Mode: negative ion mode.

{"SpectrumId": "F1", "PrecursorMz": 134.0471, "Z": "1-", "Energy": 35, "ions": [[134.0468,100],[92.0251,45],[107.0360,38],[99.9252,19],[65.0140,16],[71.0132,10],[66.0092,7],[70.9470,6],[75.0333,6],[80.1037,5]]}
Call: Composition C5H4N5-; not identified further. May be an in-source fragment. (p = 1.00). Observed at 2.5 min.
Annotated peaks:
  65.0140 = C3HN2- (C2H3N3 lost)
  92.0251 = C4H2N3- (CH2N2 lost)
  107.0360 = C4H3N4- (HCN lost)
  134.0468 = C5H4N5- (precursor)

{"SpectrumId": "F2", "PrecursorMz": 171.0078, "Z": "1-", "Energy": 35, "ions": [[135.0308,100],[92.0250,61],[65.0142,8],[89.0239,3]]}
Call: Composition C5H4ClN4O-; not identified further. (p = 1.00). Observed at 2.5 min.
Annotated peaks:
  65.0142 = C3HN2- (C2H3ClN2O lost)
  92.0250 = C4H2N3- (CH2ClNO lost)
  135.0308 = C5H3N4O- (HCl lost)

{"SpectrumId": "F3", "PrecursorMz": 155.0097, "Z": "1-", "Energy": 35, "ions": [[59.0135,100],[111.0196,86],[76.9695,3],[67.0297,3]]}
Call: Composition C5H3N2O4-; not identified further. (p = 1.00). Observed at 2.5 min.
Annotated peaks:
  59.0135 = C2H3O2- (C3N2O2 lost)
  111.0196 = C4H3N2O2- (CO2 lost)

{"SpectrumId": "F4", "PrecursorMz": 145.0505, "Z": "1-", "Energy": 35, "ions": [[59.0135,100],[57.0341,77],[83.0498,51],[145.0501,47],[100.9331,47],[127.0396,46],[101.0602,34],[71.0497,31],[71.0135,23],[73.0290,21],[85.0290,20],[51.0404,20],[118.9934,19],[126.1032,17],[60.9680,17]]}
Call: Composition C6H9O4-; not identified further. (p = 1.00). Observed at 2.5 min.
Annotated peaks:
  57.0341 = C3H5O- (C3H4O3 lost)
  59.0135 = C2H3O2- (C4H6O2 lost)
  71.0135 = C3H3O2- (C3H6O2 lost)
  71.0497 = C4H7O- (C2H2O3 lost)
  73.0290 = C3H5O2- (C3H4O2 lost)
  83.0498 = C5H7O- (CH2O3 lost)
  85.0290 = C4H5O2- (C2H4O2 lost)
  101.0602 = C5H9O2- (CO2 lost)
  127.0396 = C6H7O3- (H2O lost)
  145.0501 = C6H9O4- (precursor)

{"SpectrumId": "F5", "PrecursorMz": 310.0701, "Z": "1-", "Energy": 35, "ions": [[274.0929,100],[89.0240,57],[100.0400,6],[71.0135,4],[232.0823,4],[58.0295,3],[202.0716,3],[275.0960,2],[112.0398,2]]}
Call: C11H17ClNO7-; most likely C11H17NO7 as [M+Cl]-. No structure assigned. (p = 0.90). Observed at 2.5 min.
Possible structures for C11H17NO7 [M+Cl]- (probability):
  0.48 CC(O)=NC1C2OCC(O2)C(O)C1OC(C)C(=O)O
  0.03 CC(=O)NC1C2COC(O2)C(O)C1OC(C)C(=O)O
  0.49 not listed
Annotated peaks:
  71.0135 = C3H3O2-
  89.0240 = C3H5O3-
  100.0400 = C4H6NO2-
  274.0929 = C11H16NO7- (HCl lost)

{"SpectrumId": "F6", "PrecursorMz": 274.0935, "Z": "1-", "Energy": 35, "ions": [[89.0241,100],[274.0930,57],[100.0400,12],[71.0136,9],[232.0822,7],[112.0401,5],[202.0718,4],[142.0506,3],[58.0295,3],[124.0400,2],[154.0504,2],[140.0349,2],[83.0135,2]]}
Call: Composition C11H16NO7-; not identified further. May be an in-source fragment. (p = 1.00). Observed at 2.6 min.
Annotated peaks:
  71.0136 = C3H3O2-
  89.0241 = C3H5O3- (C8H11NO4 lost)
  100.0400 = C4H6NO2- (C7H10O5 lost)
  112.0401 = C5H6NO2- (C6H10O5 lost)
  202.0718 = C8H12NO5- (C3H4O2 lost)
  232.0822 = C9H14NO6- (C2H2O lost)
  274.0930 = C11H16NO7- (precursor)

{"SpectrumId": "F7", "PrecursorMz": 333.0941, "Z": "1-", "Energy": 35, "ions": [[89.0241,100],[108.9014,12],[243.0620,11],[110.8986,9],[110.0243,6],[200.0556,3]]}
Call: Ion formula probably C12H17N2O9-. (p = 0.60). Observed at 2.6 min.
Annotated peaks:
  89.0241 = C3H5O3-
  110.0243 = C5H4NO2-
  243.0620 = C9H11N2O6- (C3H6O3 lost)

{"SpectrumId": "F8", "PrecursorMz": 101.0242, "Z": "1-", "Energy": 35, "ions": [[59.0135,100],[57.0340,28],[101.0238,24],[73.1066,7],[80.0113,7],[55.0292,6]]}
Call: Composition C4H5O3-; not identified further. (p = 0.93). Observed at 2.6 min.
Annotated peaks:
  57.0340 = C3H5O- (CO2 lost)
  59.0135 = C2H3O2- (C2H2O lost)
  101.0238 = C4H5O3- (precursor)

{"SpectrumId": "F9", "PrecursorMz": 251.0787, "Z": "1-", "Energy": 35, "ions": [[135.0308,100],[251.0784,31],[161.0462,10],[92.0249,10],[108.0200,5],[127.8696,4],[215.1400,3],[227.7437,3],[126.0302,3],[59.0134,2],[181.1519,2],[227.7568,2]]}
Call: Putatively Deoxyinosine (C10H12N4O4, [M-H]-): O=c1[nH]cnc2c1ncn2C1CC(O)C(CO)O1. Compound class: Nucleosides, nucleotides, and analogues > Purine nucleosides. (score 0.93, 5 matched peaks). Observed at 2.6 min.
Annotated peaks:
  92.0249 = C4H2N3- (C6H9NO4 lost)
  108.0200 = C4H2N3O- (C6H9NO3 lost)
  126.0302 = C4H4N3O2- (C6H7NO2 lost)
  135.0308 = C5H3N4O- (*n1cnc2c(=O)[nH]cnc21)
  161.0462 = C7H5N4O- (C3H6O3 lost)
  251.0784 = C10H11N4O4- (precursor)

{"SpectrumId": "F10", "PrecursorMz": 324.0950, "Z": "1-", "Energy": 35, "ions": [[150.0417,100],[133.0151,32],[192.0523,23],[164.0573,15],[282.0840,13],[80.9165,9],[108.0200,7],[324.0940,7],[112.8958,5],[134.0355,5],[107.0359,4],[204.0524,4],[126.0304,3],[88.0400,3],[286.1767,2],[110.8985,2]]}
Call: C12H14N5O6-; most likely C12H15N5O6 as [M-H]-. No structure assigned. Likely class: Purine nucleosides. (p = 0.99). Observed at 2.6 min.
Possible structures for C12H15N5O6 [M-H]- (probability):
  0.24 CC(=O)NC1=NC(=O)C2N=CN(C3OC(CO)C(O)C3O)C2=N1
  0.04 CC(=O)OCC1OC(n2cnc3c(=O)[nH]c(N)nc32)C(O)C1O
  0.72 not listed
Annotated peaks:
  107.0359 = C4H3N4-
  108.0200 = C4H2N3O-
  134.0355 = C6H4N3O- (C6H10N2O5 lost)
  150.0417 = C5H4N5O- (C7H10O5 lost)
  164.0573 = C6H6N5O- (C6H8O5 lost)
  192.0523 = C7H6N5O2- (C5H8O4 lost)
  282.0840 = C10H12N5O5- (C2H2O lost)
  324.0940 = C12H14N5O6- (precursor)

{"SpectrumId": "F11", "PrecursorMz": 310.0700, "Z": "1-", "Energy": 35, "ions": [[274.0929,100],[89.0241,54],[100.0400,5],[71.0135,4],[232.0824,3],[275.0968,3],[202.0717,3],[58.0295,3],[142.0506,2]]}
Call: C11H17ClNO7-; most likely C11H17NO7 as [M+Cl]-. No structure assigned. (p = 0.90). Observed at 2.6 min.
Possible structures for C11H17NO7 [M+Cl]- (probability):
  0.48 CC(O)=NC1C2OCC(O2)C(O)C1OC(C)C(=O)O
  0.03 CC(=O)NC1C2COC(O2)C(O)C1OC(C)C(=O)O
  0.49 not listed
Annotated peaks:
  89.0241 = C3H5O3-
  100.0400 = C4H6NO2-
  274.0929 = C11H16NO7- (HCl lost)

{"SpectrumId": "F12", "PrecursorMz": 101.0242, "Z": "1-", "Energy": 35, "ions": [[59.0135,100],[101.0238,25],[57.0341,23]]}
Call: Composition C4H5O3-; not identified further. (p = 0.95). Observed at 2.7 min.
Annotated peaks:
  57.0341 = C3H5O- (CO2 lost)
  59.0135 = C2H3O2- (C2H2O lost)
  101.0238 = C4H5O3- (precursor)

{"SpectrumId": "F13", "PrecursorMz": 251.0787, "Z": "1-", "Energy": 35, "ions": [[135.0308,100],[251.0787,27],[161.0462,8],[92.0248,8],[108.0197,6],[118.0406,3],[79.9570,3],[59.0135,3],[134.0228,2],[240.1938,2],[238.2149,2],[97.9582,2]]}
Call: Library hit: Deoxyinosine; C10H12N4O4; [M-H]-; O=c1[nH]cnc2c1ncn2C1CC(O)C(CO)O1. A positional isomer or stereoisomer could give the same spectrum. Belongs to Purine nucleosides. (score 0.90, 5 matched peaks). Observed at 2.7 min.
Annotated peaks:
  92.0248 = C4H2N3- (C6H9NO4 lost)
  108.0197 = C4H2N3O- (C6H9NO3 lost)
  118.0406 = C6H4N3- (C4H7NO4 lost)
  135.0308 = C5H3N4O- (*n1cnc2c(=O)[nH]cnc21)
  161.0462 = C7H5N4O- (C3H6O3 lost)
  251.0787 = C10H11N4O4- (precursor)

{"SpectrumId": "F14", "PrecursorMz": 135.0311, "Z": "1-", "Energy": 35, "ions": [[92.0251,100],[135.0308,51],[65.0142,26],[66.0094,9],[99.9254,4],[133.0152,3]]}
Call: Composition C5H3N4O-; not identified further. Likely class: Imidazopyrimidines. (p = 1.00). Observed at 2.7 min.
Annotated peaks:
  65.0142 = C3HN2- (C2H2N2O lost)
  92.0251 = C4H2N3- (HNCO lost)
  135.0308 = C5H3N4O- (precursor)

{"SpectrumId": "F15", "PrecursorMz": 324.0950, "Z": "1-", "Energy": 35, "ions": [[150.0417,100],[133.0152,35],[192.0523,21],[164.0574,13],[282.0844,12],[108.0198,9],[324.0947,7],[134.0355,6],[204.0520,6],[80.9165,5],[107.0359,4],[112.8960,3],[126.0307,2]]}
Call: C12H14N5O6-; most likely C12H15N5O6 as [M-H]-. No structure assigned. Likely class: Purine nucleosides. (p = 0.99). Observed at 2.7 min.
Possible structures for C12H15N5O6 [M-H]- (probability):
  0.24 CC(=O)NC1=NC(=O)C2N=CN(C3OC(CO)C(O)C3O)C2=N1
  0.04 CC(=O)OCC1OC(n2cnc3c(=O)[nH]c(N)nc32)C(O)C1O
  0.72 not listed
Annotated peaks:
  108.0198 = C4H2N3O-
  134.0355 = C6H4N3O- (C6H10N2O5 lost)
  150.0417 = C5H4N5O- (C7H10O5 lost)
  164.0574 = C6H6N5O- (C6H8O5 lost)
  192.0523 = C7H6N5O2- (C5H8O4 lost)
  204.0520 = C8H6N5O2- (C4H8O4 lost)
  324.0947 = C12H14N5O6- (precursor)

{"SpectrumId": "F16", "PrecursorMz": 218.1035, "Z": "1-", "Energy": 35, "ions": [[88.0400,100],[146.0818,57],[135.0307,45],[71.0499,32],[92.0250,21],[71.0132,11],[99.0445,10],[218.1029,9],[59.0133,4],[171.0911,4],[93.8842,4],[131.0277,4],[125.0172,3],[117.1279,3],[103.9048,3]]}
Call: C9H16NO5-; most likely C9H17NO5 as [M-H]-. No structure assigned. (p = 0.99). Observed at 2.7 min.
Possible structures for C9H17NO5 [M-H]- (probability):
  0.30 pantothenic acid, CC(C)(CO)C(O)C(=O)NCCC(=O)O
  0.04 CC(C)(CO)C(O)C(=O)OCCC(N)=O
  0.03 CC(O)C(C)(CO)C(=O)NCCC(=O)O (in silico)
  0.63 not listed
Annotated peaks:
  59.0133 = C2H3O2- (C7H13NO3 lost)
  71.0132 = C3H3O2- (C6H13NO3 lost)
  71.0499 = C4H7O- (C5H9NO4 lost)
  88.0400 = C3H6NO2- (C6H10O3 lost)
  99.0445 = C5H7O2- (C4H9NO3 lost)
  146.0818 = C6H12NO3- (C3H4O2 lost)
  218.1029 = C9H16NO5- (precursor)

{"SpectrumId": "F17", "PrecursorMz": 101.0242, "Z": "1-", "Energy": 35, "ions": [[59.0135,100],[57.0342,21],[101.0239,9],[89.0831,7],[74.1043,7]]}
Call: Composition C4H5O3-; not identified further. (p = 0.92). Observed at 2.8 min.
Annotated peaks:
  57.0342 = C3H5O- (CO2 lost)
  59.0135 = C2H3O2- (C2H2O lost)
  101.0239 = C4H5O3- (precursor)

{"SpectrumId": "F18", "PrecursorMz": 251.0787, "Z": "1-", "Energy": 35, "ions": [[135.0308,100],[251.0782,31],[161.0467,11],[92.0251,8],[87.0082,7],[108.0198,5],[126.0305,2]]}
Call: Deoxyinosine, C10H12N4O4, [M-H]-, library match (level 2). SMILES C1(O)CC(n2cnc3c(=O)[nH]cnc32)OC1CO. Compound class: Nucleosides, nucleotides, and analogues / Purine nucleosides. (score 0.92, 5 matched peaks). Observed at 2.8 min.
Annotated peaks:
  92.0251 = C4H2N3- (C6H9NO4 lost)
  108.0198 = C4H2N3O- (C6H9NO3 lost)
  126.0305 = C4H4N3O2- (C6H7NO2 lost)
  135.0308 = C5H3N4O- (*n1cnc2c(=O)[nH]cnc21)
  161.0467 = C7H5N4O- (C3H6O3 lost)
  251.0782 = C10H11N4O4- (precursor)

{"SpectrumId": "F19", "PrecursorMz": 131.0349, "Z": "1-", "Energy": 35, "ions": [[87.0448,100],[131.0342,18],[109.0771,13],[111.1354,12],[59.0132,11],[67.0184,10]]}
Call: Composition C5H7O4-; not identified further. (p = 1.00). Observed at 2.8 min.
Annotated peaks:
  59.0132 = C2H3O2- (C3H4O2 lost)
  67.0184 = C4H3O- (CH2O2 + H2O lost)
  87.0448 = C4H7O2- (CO2 lost)
  131.0342 = C5H7O4- (precursor)

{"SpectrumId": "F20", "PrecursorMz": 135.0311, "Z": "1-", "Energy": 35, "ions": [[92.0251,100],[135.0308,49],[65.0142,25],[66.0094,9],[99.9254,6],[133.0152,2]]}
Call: Composition C5H3N4O-; not identified further. Likely class: Imidazopyrimidines. (p = 1.00). Observed at 2.8 min.
Annotated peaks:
  65.0142 = C3HN2- (C2H2N2O lost)
  92.0251 = C4H2N3- (HNCO lost)
  135.0308 = C5H3N4O- (precursor)

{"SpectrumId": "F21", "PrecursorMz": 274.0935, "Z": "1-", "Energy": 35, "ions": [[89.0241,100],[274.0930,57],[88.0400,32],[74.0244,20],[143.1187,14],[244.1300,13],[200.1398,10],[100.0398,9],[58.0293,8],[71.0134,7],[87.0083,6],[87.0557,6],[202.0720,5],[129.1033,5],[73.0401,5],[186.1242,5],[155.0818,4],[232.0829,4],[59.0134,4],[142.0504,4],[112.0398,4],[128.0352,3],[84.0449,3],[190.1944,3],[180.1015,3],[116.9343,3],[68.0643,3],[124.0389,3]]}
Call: Composition C11H16NO7-; not identified further. May be an in-source fragment. (p = 1.00). Observed at 2.8 min.
Annotated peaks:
  58.0293 = C2H4NO-
  59.0134 = C2H3O2-
  71.0134 = C3H3O2-
  74.0244 = C2H4NO2-
  87.0083 = C3H3O3- (C8H13NO4 lost)
  88.0400 = C3H6NO2- (C8H10O5 lost)
  89.0241 = C3H5O3- (C8H11NO4 lost)
  100.0398 = C4H6NO2- (C7H10O5 lost)
  142.0504 = C6H8NO3- (C5H8O4 lost)
  202.0720 = C8H12NO5- (C3H4O2 lost)
  274.0930 = C11H16NO7- (precursor)

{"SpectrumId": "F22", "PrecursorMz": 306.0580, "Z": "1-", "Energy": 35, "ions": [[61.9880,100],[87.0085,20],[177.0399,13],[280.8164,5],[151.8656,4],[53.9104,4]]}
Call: Level 4: C9H12N3O9-. Observed at 2.8 min.
Annotated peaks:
  87.0085 = C3H3O3-
  177.0399 = C6H9O6- (C3H3N3O3 lost)

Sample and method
Source: Vibrio cholerae
MS platform: Thermo Fusion Orbitrap
This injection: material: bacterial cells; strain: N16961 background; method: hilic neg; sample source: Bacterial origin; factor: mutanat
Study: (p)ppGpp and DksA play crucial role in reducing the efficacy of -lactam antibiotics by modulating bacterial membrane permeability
